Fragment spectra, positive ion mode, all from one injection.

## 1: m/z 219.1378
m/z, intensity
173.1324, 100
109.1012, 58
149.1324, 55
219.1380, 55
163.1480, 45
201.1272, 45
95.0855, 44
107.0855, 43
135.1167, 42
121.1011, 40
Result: Ion formula C14H19O2+; adduct and structure open. Eluted at 7.6 min.
Peaks: m/z 95.0855 C7H11+; m/z 107.0855 C8H11+; m/z 109.1012 C8H13+; m/z 149.1324 C11H17+ (loss of C3H2O2); m/z 163.1480 C12H19+ (loss of C2O2); m/z 173.1324 C13H17+ (loss of CH2O2); m/z 201.1272 C14H17O+ (loss of H2O); m/z 219.1380 C14H19O2+ precursor

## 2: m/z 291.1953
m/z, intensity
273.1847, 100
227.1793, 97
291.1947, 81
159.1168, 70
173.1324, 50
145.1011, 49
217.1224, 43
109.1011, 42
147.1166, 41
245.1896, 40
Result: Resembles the [M+H-H2O]+ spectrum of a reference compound (CC1CCC2(C)C(CO)=CCCC2C1(C)CCC(=CC(=O)O)CO, m/z 319.2268); the precursor differs by -C2H4. (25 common, 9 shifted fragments) That gives C18H27O3+. Treat the relationship as a lead only. Eluted at 7.6 min.
Peaks: m/z 109.1011 C8H13+; m/z 145.1011 C11H13+; m/z 147.1166 C11H15+; m/z 159.1168 C12H15+; m/z 173.1324 C13H17+; m/z 217.1224 C14H17O2+ (loss of C4H10O); m/z 227.1793 C17H23+ (loss of CH2O2 + H2O); m/z 245.1896 C17H25O+ (loss of CH2O2); m/z 273.1847 C18H25O2+ (loss of H2O); m/z 291.1947 C18H27O3+ precursor

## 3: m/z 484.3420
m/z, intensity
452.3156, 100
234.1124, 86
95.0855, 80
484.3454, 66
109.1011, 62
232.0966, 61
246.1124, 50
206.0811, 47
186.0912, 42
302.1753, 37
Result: Unknown. Eluted at 7.6 min.

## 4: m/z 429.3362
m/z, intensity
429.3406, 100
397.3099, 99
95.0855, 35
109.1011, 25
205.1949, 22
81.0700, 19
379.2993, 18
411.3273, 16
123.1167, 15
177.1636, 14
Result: Unknown. Eluted at 7.7 min.

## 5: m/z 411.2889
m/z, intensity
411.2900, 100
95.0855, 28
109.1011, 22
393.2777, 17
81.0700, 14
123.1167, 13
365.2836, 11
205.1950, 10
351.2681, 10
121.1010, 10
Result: Ion formula C27H39O3+; adduct and structure open. Eluted at 7.7 min.
Peaks: m/z 81.0700 C6H9+; m/z 95.0855 C7H11+; m/z 109.1011 C8H13+; m/z 205.1950 C15H25+; m/z 351.2681 C25H35O+ (loss of C2H4O2); m/z 365.2836 C26H37O+ (loss of CH2O2); m/z 393.2777 C27H37O2+ (loss of H2O); m/z 411.2900 C27H39O3+ precursor

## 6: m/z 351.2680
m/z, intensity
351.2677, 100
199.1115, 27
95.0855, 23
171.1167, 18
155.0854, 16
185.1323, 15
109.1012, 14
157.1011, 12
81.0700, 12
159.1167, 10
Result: Ion formula C25H35O+; adduct and structure open. Eluted at 7.7 min.
Peaks: m/z 81.0700 C6H9+; m/z 95.0855 C7H11+; m/z 109.1012 C8H13+; m/z 155.0854 C12H11+; m/z 157.1011 C12H13+; m/z 159.1167 C12H15+; m/z 171.1167 C13H15+; m/z 185.1323 C14H17+; m/z 199.1115 C14H15O+; m/z 351.2677 C25H35O+ precursor

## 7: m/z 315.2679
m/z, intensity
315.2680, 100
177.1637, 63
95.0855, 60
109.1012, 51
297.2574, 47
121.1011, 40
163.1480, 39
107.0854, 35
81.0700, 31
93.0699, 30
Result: Ion formula C22H35O+; adduct and structure open. Class: Steroids and steroid derivatives. Eluted at 7.7 min.
Peaks: m/z 81.0700 C6H9+; m/z 93.0699 C7H9+; m/z 95.0855 C7H11+; m/z 107.0854 C8H11+; m/z 109.1012 C8H13+; m/z 163.1480 C12H19+; m/z 177.1637 C13H21+; m/z 297.2574 C22H33+ (loss of H2O); m/z 315.2680 C22H35O+ precursor

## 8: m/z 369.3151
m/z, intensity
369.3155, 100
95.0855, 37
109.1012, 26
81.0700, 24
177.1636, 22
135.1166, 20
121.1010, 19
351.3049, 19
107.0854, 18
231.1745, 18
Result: Ion formula C26H41O+; adduct and structure open. Eluted at 7.7 min.
Peaks: m/z 81.0700 C6H9+; m/z 95.0855 C7H11+; m/z 107.0854 C8H11+; m/z 109.1012 C8H13+; m/z 177.1636 C13H21+; m/z 231.1745 C16H23O+; m/z 351.3049 C26H39+ (loss of H2O); m/z 369.3155 C26H41O+ precursor

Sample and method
Source given for the study: environmental samples
MS platform: Q Exactive
Preparation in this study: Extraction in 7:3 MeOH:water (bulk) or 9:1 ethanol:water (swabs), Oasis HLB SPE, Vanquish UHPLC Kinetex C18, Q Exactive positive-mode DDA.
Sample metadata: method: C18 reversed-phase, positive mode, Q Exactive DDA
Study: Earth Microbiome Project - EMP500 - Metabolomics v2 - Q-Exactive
